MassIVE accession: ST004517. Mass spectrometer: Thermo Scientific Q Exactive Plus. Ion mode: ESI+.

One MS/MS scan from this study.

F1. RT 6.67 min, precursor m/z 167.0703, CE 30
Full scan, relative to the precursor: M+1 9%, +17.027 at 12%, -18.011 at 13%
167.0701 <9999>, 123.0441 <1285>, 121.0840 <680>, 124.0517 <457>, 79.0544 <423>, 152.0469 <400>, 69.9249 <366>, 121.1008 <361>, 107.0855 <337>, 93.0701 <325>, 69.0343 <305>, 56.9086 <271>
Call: Ion C9H11O3+, likely [M+H]+ of C9H10O3; structure open. Confidence 0.95.
Fragment ions: 167.0701 = precursor | 152.0469 = C8H8O3+• | 124.0517 = C7H8O2+• | 123.0441 = C7H7O2+ | 93.0701 = C7H9+ | 79.0544 = C6H7+ | 69.0343 = C4H5O+
Candidates for C9H10O3 [M+H]+, with the chance of each: 3,4-Dihydroxyphenylacetone, CC(=O)Cc1ccc(O)c(O)c1, p=0.42 | 3-(2,5-dihydroxyphenyl)propanal, O=CCCc1cc(O)ccc1O, p=0.07 | 3-hydroxy-5-propan-2-ylcyclohexa-3,5-diene-1,2-dione, CC(C)C1=CC(=O)C(=O)C(O)=C1, p=0.06 | other, p=0.45
